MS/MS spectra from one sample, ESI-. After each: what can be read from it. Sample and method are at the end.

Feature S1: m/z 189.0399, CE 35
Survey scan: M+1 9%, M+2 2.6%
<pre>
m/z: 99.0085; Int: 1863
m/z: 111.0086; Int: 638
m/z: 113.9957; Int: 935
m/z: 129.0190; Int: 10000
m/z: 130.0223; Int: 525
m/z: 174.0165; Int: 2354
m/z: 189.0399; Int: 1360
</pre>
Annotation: Composition C7H9O6-; not identified further. Retention time: 1.2 min.
Peaks:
- m/z 189.0399 C7H9O6- precursor
- m/z 174.0165 C6H6O6-•
- m/z 129.0190 C5H5O4- (loss of C2H4O2)
- m/z 111.0086 C5H3O3- (loss of C2H6O3)
- m/z 99.0085 C4H3O3- (loss of C3H6O3)

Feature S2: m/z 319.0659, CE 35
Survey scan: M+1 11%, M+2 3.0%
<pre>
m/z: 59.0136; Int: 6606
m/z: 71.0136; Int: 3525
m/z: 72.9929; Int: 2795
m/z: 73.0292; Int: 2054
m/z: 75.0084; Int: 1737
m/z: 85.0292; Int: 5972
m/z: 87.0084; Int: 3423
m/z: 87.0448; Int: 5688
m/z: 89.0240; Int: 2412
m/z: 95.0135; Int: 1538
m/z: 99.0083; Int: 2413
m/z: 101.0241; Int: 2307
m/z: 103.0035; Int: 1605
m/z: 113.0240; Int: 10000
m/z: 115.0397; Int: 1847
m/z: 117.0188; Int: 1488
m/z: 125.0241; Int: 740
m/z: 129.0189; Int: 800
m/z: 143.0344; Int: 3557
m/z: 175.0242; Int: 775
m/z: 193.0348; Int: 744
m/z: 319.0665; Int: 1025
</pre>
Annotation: Ion C12H15O10-, likely [M-H]- of C12H16O10; structure open. Likely class: Organooxygen compounds. Retention time: 1.8 min.
Peaks:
- m/z 319.0665 C12H15O10- precursor
- m/z 193.0348 C6H9O7- (loss of C6H6O3)
- m/z 175.0242 C6H7O6- (loss of C6H8O4)
- m/z 143.0344 C6H7O4- (loss of C6H8O6)
- m/z 129.0189 C5H5O4- (loss of C7H10O6)
- m/z 125.0241 C6H5O3- (loss of C6H10O7)
- m/z 117.0188 C4H5O4-
- m/z 115.0397 C5H7O3-
- m/z 113.0240 C5H5O3-
- m/z 103.0035 C3H3O4-
- m/z 101.0241 C4H5O3-
- m/z 99.0083 C4H3O3-
- m/z 95.0135 C5H3O2-
- m/z 89.0240 C3H5O3-
- m/z 87.0448 C4H7O2-
- m/z 87.0084 C3H3O3-
- m/z 85.0292 C4H5O2-
- m/z 75.0084 C2H3O3-
- m/z 73.0292 C3H5O2-
- m/z 72.9929 C2HO3-
- m/z 71.0136 C3H3O2-
- m/z 59.0136 C2H3O2-

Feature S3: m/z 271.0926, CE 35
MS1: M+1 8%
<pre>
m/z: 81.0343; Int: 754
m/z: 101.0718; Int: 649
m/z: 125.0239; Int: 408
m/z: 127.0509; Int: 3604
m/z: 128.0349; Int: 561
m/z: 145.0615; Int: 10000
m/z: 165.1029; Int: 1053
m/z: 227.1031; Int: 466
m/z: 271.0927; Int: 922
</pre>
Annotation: Ion C11H15N2O6-, likely [M-H]- of C11H16N2O6; structure open. Likely class: Carboxylic acids and derivatives. Retention time: 1.9 min.
Peaks:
- m/z 271.0927 C11H15N2O6- precursor
- m/z 227.1031 C10H15N2O4- (loss of CO2)
- m/z 165.1029 C9H13N2O- (loss of C2H2O5)
- m/z 145.0615 C5H9N2O3- (loss of C6H6O3)
- m/z 128.0349 C5H6NO3- (loss of C6H9NO3)
- m/z 127.0509 C5H7N2O2- (loss of C6H8O4)
- m/z 125.0239 C6H5O3- (loss of C5H10N2O3)
- m/z 101.0718 C4H9N2O- (loss of C7H6O5)
- m/z 81.0343 C5H5O- (loss of C6H10N2O5)

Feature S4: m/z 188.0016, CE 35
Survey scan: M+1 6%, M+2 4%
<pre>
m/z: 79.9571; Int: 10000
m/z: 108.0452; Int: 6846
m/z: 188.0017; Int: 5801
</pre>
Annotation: Ion C6H6NO4S-, likely [M-H]- of C6H7NO4S; structure open. Retention time: 1.5 min.
Peaks:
- m/z 188.0017 C6H6NO4S- precursor
- m/z 108.0452 C6H6NO- (loss of SO3)
Candidates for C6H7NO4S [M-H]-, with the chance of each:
- (3-aminophenyl) hydrogen sulfate, Nc1cccc(OS(=O)(=O)O)c1 5%
- 2-Aminophenyl sulfate, Nc1ccccc1OS(=O)(=O)O 5%
- 2-aminophenol-4-sulfonic acid, Nc1cc(S(=O)(=O)O)ccc1O 4%
- 4-aminophenyl hydrogen sulfate, Nc1ccc(OS(=O)(=O)O)cc1 4%
- Cc1ccc(OS(=O)(=O)O)cn1 (in silico) 3%
- something else 79%

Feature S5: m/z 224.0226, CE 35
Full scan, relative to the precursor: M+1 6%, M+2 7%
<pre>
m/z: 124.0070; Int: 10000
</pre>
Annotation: Ion C6H10NO6S-, likely [M-H]- of C6H11NO6S; structure open. Likely class: Fatty Acyls. Retention time: 1.0 min.
Peaks:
- m/z 124.0070 C2H6NO3S- (loss of C4H4O3)
Candidates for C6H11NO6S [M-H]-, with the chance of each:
- succinoyltaurine, O=C(O)CCC(=O)NCCS(=O)(=O)O 49%
- something else 51%

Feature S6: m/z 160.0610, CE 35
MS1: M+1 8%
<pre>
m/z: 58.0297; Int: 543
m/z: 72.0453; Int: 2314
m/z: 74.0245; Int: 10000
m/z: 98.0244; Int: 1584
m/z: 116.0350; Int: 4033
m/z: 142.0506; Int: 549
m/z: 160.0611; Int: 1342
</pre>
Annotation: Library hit: CC(=O)NC(C(=O)O)C(C)O; C6H11NO4; [M-H]-. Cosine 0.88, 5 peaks. Retention time: 1.1 min.
Peaks:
- m/z 160.0611 C6H10NO4- precursor
- m/z 116.0350 C4H6NO3- (loss of C2H4O)
- m/z 98.0244 C4H4NO2- (loss of C2H6O2)
- m/z 74.0245 C2H4NO2- glycinate
- m/z 72.0453 C3H6NO- (loss of C3H4O3)

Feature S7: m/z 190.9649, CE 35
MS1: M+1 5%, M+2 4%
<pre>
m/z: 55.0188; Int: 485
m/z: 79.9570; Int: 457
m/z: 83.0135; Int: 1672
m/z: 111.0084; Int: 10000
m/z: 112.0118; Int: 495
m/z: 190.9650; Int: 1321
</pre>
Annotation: Ion C5H3O6S-, likely [M-H]- of C5H4O6S; structure open. Retention time: 1.5 min.
Peaks:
- m/z 190.9650 C5H3O6S- precursor
- m/z 111.0084 C5H3O3- (loss of SO3)
- m/z 83.0135 C4H3O2- (loss of CO4S)
- m/z 55.0188 C3H3O- (loss of C2O5S)

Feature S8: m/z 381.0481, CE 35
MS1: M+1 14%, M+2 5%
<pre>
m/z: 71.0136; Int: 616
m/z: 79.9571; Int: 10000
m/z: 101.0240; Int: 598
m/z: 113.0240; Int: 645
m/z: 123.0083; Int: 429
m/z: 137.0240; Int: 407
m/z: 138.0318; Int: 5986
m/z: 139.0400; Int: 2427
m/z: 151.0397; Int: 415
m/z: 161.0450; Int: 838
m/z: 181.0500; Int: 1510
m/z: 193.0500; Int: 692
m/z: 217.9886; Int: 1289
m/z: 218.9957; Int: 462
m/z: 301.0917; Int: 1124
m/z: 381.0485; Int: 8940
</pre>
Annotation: Ion C13H17O11S-, likely [M-H]- of C13H18O11S; structure open. Likely class: Organic sulfuric acids and derivatives. Retention time: 1.4 min.
Peaks:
- m/z 381.0485 C13H17O11S- precursor
- m/z 301.0917 C13H17O8- (loss of SO3)
- m/z 218.9957 C7H7O6S- (loss of C6H10O5)
- m/z 217.9886 C7H6O6S-•
- m/z 193.0500 C10H9O4- (loss of C3H8O7S)
- m/z 181.0500 C9H9O4- (loss of C4H8O7S)
- m/z 161.0450 C6H9O5-
- m/z 151.0397 C8H7O3-
- m/z 139.0400 C7H7O3-
- m/z 138.0318 C7H6O3-•
- m/z 137.0240 C7H5O3-
- m/z 113.0240 C5H5O3-
- m/z 101.0240 C4H5O3-
- m/z 71.0136 C3H3O2-
Candidates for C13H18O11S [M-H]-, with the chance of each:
- COc1cc(OC2OC(CO)C(O)C(O)C2O)ccc1OS(=O)(=O)O (in silico) 13%
- something else 87%

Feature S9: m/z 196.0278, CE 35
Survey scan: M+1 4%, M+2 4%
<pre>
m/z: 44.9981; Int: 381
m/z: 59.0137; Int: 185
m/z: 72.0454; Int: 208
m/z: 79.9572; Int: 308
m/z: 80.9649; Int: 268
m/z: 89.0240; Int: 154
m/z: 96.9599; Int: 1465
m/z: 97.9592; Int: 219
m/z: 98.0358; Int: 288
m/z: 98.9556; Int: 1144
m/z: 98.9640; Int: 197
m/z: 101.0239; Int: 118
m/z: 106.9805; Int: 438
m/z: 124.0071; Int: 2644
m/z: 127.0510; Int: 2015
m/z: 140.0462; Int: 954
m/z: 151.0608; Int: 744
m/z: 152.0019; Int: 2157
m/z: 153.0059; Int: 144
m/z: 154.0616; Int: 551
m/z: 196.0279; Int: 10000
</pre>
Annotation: Ion C5H10NO5S-, likely [M-H]- of C5H11NO5S; structure open. Likely class: Organic sulfonic acids and derivatives. Retention time: 0.9 min.
Peaks:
- m/z 196.0279 C5H10NO5S- precursor
- m/z 152.0019 C3H6NO4S- (loss of C2H4O)
- m/z 124.0071 C2H6NO3S- (loss of C3H4O2)
- m/z 106.9805 C2H3O3S- (loss of C3H7NO2)
- m/z 101.0239 C4H5O3- (loss of CH5NO2S)
- m/z 96.9599 HO4S- (loss of C5H9NO)
- m/z 89.0240 C3H5O3- (loss of C2H5NO2S)
- m/z 80.9649 HO3S- (loss of C5H9NO2)
- m/z 72.0454 C3H6NO- (loss of C2H4O4S)
- m/z 59.0137 C2H3O2- (loss of C3H7NO3S)
- m/z 44.9981 CHO2- (loss of C4H9NO3S)
Candidates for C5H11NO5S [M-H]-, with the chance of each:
- 2-(2-hydroxypropanoylamino)ethanesulfonic acid, CC(O)C(=O)NCCS(=O)(=O)O (in silico) 16%
- something else 84%

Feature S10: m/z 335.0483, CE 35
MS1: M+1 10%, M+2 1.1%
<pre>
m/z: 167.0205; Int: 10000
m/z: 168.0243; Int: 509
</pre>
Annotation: Composition C10H7N8O6-; not identified further. Retention time: 1.1 min.
Peaks:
- m/z 167.0205 C5H3N4O3- (loss of C5H4N4O3)

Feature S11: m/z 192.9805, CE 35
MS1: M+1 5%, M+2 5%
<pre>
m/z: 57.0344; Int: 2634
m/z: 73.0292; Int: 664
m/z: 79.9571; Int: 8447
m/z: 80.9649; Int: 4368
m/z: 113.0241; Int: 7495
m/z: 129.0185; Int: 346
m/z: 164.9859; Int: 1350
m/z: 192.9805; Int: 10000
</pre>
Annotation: Ion C5H5O6S-, likely [M-H]- of C5H6O6S; structure open. Retention time: 1.6 min.
Peaks:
- m/z 192.9805 C5H5O6S- precursor
- m/z 164.9859 C4H5O5S- (loss of CO)
- m/z 129.0185 C5H5O4- (loss of O2S)
- m/z 113.0241 C5H5O3- (loss of SO3)
- m/z 80.9649 HO3S- (loss of C5H4O3)
- m/z 73.0292 C3H5O2- (loss of C2O4S)
- m/z 57.0344 C3H5O- (loss of C2O5S)

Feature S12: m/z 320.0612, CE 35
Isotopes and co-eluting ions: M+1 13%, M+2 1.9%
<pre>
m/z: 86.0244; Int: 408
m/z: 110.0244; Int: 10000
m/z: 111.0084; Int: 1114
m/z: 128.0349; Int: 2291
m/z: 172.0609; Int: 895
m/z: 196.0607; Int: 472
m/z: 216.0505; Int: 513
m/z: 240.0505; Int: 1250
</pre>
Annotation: Ion C11H14NO10-, likely [M-H]- of C11H15NO10; structure open. Likely class: Carboxylic acids and derivatives. Retention time: 1.2 min.
Peaks:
- m/z 240.0505 C10H10NO6- (loss of CH4O4)
- m/z 216.0505 C8H10NO6- (loss of C3H4O4)
- m/z 196.0607 C9H10NO4- (loss of C2H4O6)
- m/z 172.0609 C7H10NO4- (loss of C4H4O6)
- m/z 128.0349 C5H6NO3- (loss of C6H8O7)
- m/z 111.0084 C5H3O3-
- m/z 110.0244 C5H4NO2-
- m/z 86.0244 C3H4NO2-
Candidates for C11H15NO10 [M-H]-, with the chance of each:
- O=C(O)CCC(NC(=O)CC(O)(CC(=O)O)C(=O)O)C(=O)O 47%
- O=C(O)CCC(NC(=O)C(O)(CC(=O)O)CC(=O)O)C(=O)O 30%
- something else 23%

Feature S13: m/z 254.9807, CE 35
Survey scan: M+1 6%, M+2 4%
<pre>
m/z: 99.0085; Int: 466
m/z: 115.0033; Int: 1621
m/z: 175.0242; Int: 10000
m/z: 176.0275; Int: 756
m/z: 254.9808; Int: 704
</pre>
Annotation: Ion C6H7O9S-, likely [M-H]- of C6H8O9S; structure open. Retention time: 1.0 min.
Peaks:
- m/z 254.9808 C6H7O9S- precursor
- m/z 175.0242 C6H7O6- (loss of SO3)
- m/z 115.0033 C4H3O4- (loss of C2H4O5S)
- m/z 99.0085 C4H3O3- (loss of C2H4O6S)
Candidates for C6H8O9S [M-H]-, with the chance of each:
- ascorbic acid 2-sulfate, O=C1OC(C(O)CO)C(O)=C1OS(=O)(=O)O 26%
- Ascorbic acid 3-sulfate, O=C1OC(C(O)CO)C(OS(=O)(=O)O)=C1O 8%
- something else 66%

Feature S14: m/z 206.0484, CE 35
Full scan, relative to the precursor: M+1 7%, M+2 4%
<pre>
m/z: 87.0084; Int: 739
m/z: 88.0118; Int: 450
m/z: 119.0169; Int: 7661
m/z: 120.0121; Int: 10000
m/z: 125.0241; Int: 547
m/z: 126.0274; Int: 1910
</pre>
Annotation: Ion C7H12NO4S-, likely [M-H]- of C7H13NO4S; structure open. Likely class: Carboxylic acids and derivatives. Retention time: 1.4 min.
Peaks:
- m/z 125.0241 C6H5O3- (loss of CH7NOS)
- m/z 120.0121 C3H6NO2S- (loss of C4H6O2)
- m/z 119.0169 C4H7O2S- (loss of C3H5NO2)
- m/z 87.0084 C3H3O3- (loss of C4H9NOS)
Candidates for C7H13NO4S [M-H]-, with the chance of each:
- Isobuteine, CC(CSCC(N)C(=O)O)C(=O)O 19%
- 3-(2-amino-2-carboxyethyl)sulfanylbutanoic acid, CC(CC(=O)O)SCC(N)C(=O)O 3%
- something else 78%

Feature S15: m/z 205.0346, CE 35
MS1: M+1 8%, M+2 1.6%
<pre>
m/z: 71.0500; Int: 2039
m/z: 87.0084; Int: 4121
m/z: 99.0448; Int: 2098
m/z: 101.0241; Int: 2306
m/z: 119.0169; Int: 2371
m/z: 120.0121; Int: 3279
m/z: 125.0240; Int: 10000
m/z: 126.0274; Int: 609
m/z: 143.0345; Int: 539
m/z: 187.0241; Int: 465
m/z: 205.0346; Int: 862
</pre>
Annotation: Ion C7H9O7-, likely [M-H]- of C7H10O7; structure open. Likely class: Carboxylic acids and derivatives. Retention time: 1.4 min.
Peaks:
- m/z 205.0346 C7H9O7- precursor
- m/z 187.0241 C7H7O6- (loss of H2O)
- m/z 143.0345 C6H7O4- (loss of CH2O3)
- m/z 125.0240 C6H5O3- (loss of CH4O4)
- m/z 101.0241 C4H5O3- (loss of C3H4O4)
- m/z 99.0448 C5H7O2- (loss of C2H2O5)
- m/z 87.0084 C3H3O3- (loss of C4H6O4)
- m/z 71.0500 C4H7O- (loss of C3H2O6)
Candidates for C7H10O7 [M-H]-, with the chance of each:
- 2-methylcitrate, CC(C(=O)O)C(O)(CC(=O)O)C(=O)O 38%
- Homocitric acid, O=C(O)CCC(O)(CC(=O)O)C(=O)O 14%
- something else 48%

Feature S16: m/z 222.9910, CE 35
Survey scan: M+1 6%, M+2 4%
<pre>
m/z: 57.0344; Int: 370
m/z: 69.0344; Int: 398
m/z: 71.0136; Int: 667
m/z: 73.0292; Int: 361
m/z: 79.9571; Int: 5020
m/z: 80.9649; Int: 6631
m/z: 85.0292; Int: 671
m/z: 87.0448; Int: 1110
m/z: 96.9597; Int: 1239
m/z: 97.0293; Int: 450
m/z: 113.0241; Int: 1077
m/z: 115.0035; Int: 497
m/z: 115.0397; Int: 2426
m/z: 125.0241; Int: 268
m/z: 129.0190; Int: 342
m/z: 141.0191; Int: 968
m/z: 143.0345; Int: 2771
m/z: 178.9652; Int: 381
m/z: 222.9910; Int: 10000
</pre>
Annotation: Composition C6H7O7S-; not identified further. Retention time: 1.4 min.
Peaks:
- m/z 222.9910 C6H7O7S- precursor
- m/z 178.9652 C4H3O6S- (loss of C2H4O)
- m/z 143.0345 C6H7O4- (loss of SO3)
- m/z 141.0191 C6H5O4- (loss of H2O3S)
- m/z 129.0190 C5H5O4- (loss of CH2O3S)
- m/z 125.0241 C6H5O3- (loss of H2O4S)
- m/z 115.0397 C5H7O3- (loss of CO4S)
- m/z 115.0035 C4H3O4- (loss of C2H4O3S)
- m/z 113.0241 C5H5O3- (loss of CH2O4S)
- m/z 97.0293 C5H5O2- (loss of CH2O5S)
- m/z 96.9597 HO4S- (loss of C6H6O3)
- m/z 87.0448 C4H7O2- (loss of C2O5S)
- m/z 85.0292 C4H5O2- (loss of C2H2O5S)
- m/z 80.9649 HO3S- (loss of C6H6O4)
- m/z 73.0292 C3H5O2- (loss of C3H2O5S)
- m/z 71.0136 C3H3O2- (loss of C3H4O5S)
- m/z 69.0344 C4H5O- (loss of C2H2O6S)
- m/z 57.0344 C3H5O- (loss of C3H2O6S)

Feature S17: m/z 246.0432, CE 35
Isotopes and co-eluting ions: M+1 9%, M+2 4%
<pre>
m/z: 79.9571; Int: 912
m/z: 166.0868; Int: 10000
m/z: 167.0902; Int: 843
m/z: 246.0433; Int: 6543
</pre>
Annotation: Ion C9H12NO5S-, likely [M-H]- of C9H13NO5S; structure open. Likely class: Organic sulfuric acids and derivatives. Retention time: 1.4 min.
Peaks:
- m/z 246.0433 C9H12NO5S- precursor
- m/z 166.0868 C9H12NO2- (loss of SO3)
Candidates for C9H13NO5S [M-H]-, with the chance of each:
- Phenylephrine 3-O-sulfate, CNCC(O)c1cccc(OS(=O)(=O)O)c1 17%
- something else 83%

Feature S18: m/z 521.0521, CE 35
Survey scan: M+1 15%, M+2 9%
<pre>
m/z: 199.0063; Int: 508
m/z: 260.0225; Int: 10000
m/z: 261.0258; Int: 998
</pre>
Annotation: Composition C18H21N2O12S2-; not identified further. Likely class: Carboxylic acids and derivatives. Retention time: 1.7 min.
Peaks:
- m/z 260.0225 C9H10NO6S-
- m/z 199.0063 C8H7O4S-

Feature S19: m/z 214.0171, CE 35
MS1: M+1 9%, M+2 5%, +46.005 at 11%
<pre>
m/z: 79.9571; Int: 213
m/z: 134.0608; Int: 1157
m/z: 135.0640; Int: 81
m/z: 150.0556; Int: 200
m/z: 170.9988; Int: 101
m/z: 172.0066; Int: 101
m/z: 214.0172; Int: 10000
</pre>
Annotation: Ion C8H8NO4S-, likely [M-H]- of C8H9NO4S; structure open. Retention time: 1.6 min.
Peaks:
- m/z 214.0172 C8H8NO4S- precursor
- m/z 172.0066 C6H6NO3S- (loss of C2H2O)
- m/z 150.0556 C8H8NO2- (loss of O2S)
- m/z 134.0608 C8H8NO- (loss of SO3)
Candidates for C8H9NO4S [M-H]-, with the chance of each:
- 4-acetamidobenzenesulfonic acid, CC(=O)Nc1ccc(S(=O)(=O)O)cc1 46%
- 5-acetyl-2-aminobenzenesulfonic acid, CC(=O)c1ccc(N)c(S(=O)(=O)O)c1 10%
- (4-acetylphenyl)sulfamic acid, CC(=O)c1ccc(NS(=O)(=O)O)cc1 7%
- 3-acetyl-4-aminobenzenesulfonic acid, CC(=O)c1cc(S(=O)(=O)O)ccc1N 4%
- 4-acetyl-2-aminobenzenesulfonic acid, CC(=O)c1ccc(S(=O)(=O)O)c(N)c1 4%
- something else 29%

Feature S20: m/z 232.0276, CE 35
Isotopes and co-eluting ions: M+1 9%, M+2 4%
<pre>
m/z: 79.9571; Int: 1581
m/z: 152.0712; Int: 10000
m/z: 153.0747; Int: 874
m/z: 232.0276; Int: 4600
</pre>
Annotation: Composition C8H10NO5S-; not identified further. Retention time: 1.6 min.
Peaks:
- m/z 232.0276 C8H10NO5S- precursor
- m/z 152.0712 C8H10NO2- (loss of SO3)

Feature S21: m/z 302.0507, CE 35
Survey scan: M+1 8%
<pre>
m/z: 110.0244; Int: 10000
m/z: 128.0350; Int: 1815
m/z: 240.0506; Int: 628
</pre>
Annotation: Ion C11H12NO9-, likely [M-H]- of C11H13NO9; structure open. Likely class: Carboxylic acids and derivatives. Retention time: 1.2 min.
Peaks:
- m/z 240.0506 C10H10NO6- (loss of CH2O3)
- m/z 128.0350 C5H6NO3- (loss of C6H6O6)
- m/z 110.0244 C5H4NO2- (loss of C6H8O7)
Candidates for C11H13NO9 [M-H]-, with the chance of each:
- O=C(O)CCC(C(=O)O)N1C(=O)CC(O)(CC(=O)O)C1=O 12%
- O=C(O)C=C(CC(=O)NC(CCC(=O)O)C(=O)O)C(=O)O (in silico) 11%
- something else 77%

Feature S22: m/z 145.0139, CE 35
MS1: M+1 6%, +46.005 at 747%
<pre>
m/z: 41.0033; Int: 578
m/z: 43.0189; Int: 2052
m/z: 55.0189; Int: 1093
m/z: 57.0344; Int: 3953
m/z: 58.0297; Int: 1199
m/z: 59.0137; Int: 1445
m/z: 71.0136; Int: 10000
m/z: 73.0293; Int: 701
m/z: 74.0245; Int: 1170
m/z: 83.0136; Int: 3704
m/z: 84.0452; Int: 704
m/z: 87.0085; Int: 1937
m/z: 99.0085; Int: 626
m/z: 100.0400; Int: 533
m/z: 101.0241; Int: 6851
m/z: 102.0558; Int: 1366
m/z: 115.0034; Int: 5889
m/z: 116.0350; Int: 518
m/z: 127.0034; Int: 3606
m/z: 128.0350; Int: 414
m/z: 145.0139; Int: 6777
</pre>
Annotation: Composition C5H5O5-; not identified further. Retention time: 1.0 min.
Peaks:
- m/z 145.0139 C5H5O5- precursor
- m/z 127.0034 C5H3O4- (loss of H2O)
- m/z 115.0034 C4H3O4- (loss of CH2O)
- m/z 101.0241 C4H5O3- (loss of CO2)
- m/z 99.0085 C4H3O3- (loss of CH2O2)
- m/z 87.0085 C3H3O3- (loss of C2H2O2)
- m/z 83.0136 C4H3O2- (loss of CH2O3)
- m/z 73.0293 C3H5O2- (loss of C2O3)
- m/z 71.0136 C3H3O2- (loss of C2H2O3)
- m/z 59.0137 C2H3O2- (loss of C3H2O3)
- m/z 57.0344 C3H5O- (loss of C2O4)
- m/z 55.0189 C3H3O- (loss of C2H2O4)
- m/z 43.0189 C2H3O- (loss of C3H2O4)
- m/z 41.0033 C2HO- (loss of C3H4O4)

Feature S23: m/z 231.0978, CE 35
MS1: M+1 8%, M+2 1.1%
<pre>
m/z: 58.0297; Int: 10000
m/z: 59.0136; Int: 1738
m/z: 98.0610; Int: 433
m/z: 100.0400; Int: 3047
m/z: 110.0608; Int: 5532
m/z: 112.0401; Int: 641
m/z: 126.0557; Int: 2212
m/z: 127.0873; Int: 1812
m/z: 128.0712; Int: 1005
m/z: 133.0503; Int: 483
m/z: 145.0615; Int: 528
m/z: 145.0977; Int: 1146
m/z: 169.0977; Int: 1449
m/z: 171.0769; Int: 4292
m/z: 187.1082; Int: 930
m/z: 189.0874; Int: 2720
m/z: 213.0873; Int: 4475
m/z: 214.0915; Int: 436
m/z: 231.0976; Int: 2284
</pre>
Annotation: Composition C9H15N2O5-; not identified further. Likely class: Carboxylic acids and derivatives. Retention time: 1.1 min.
Peaks:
- m/z 231.0976 C9H15N2O5- precursor
- m/z 213.0873 C9H13N2O4- (loss of H2O)
- m/z 189.0874 C7H13N2O4- (loss of C2H2O)
- m/z 187.1082 C8H15N2O3- (loss of CO2)
- m/z 171.0769 C7H11N2O3- (loss of C2H4O2)
- m/z 169.0977 C8H13N2O2- (loss of CH2O3)
- m/z 145.0977 C6H13N2O2- (loss of C3H2O3)
- m/z 145.0615 C5H9N2O3- (loss of C4H6O2)
- m/z 133.0503 C5H9O4- (loss of C4H6N2O)
- m/z 128.0712 C6H10NO2- (loss of C3H5NO3)
- m/z 127.0873 C6H11N2O- (loss of C3H4O4)
- m/z 126.0557 C6H8NO2- (loss of C3H7NO3)
- m/z 112.0401 C5H6NO2- (loss of C4H9NO3)
- m/z 110.0608 C6H8NO- (loss of C3H7NO4)
- m/z 100.0400 C4H6NO2- (loss of C5H9NO3)
- m/z 98.0610 C5H8NO- (loss of C4H7NO4)
- m/z 59.0136 C2H3O2- (loss of C7H12N2O3)
- m/z 58.0297 C2H4NO- (loss of C7H11NO4)

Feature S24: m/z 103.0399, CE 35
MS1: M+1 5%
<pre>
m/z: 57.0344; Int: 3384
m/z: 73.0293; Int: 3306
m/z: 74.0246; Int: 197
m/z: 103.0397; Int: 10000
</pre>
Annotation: Composition C4H7O3-; not identified further. Retention time: 1.6 min.
Peaks:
- m/z 103.0397 C4H7O3- precursor
- m/z 73.0293 C3H5O2- (loss of CH2O)
- m/z 57.0344 C3H5O- (loss of CH2O2)

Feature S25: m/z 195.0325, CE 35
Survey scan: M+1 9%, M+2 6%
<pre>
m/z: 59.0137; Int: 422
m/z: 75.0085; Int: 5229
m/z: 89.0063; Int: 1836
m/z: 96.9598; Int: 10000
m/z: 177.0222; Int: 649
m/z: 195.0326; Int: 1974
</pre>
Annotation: Ion C6H11O5S-, likely [M-H]- of C6H12O5S; structure open. Retention time: 1.2 min.
Peaks:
- m/z 195.0326 C6H11O5S- precursor
- m/z 177.0222 C6H9O4S- (loss of H2O)
- m/z 96.9598 HO4S- (loss of C6H10O)
- m/z 89.0063 C3H5OS- (loss of C3H6O4)
- m/z 75.0085 C2H3O3- (loss of C4H8O2S)
- m/z 59.0137 C2H3O2- (loss of C4H8O3S)

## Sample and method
MS platform: Thermo Orbitrap Exploris 480
Run type: pooled QC
Sample metadata: sample source: Solvent Mixture; chromatography: Reversed phase; ACQUITY UPLC HSS C18 (100 x 2.1mm,1.8um); material: Urine
Data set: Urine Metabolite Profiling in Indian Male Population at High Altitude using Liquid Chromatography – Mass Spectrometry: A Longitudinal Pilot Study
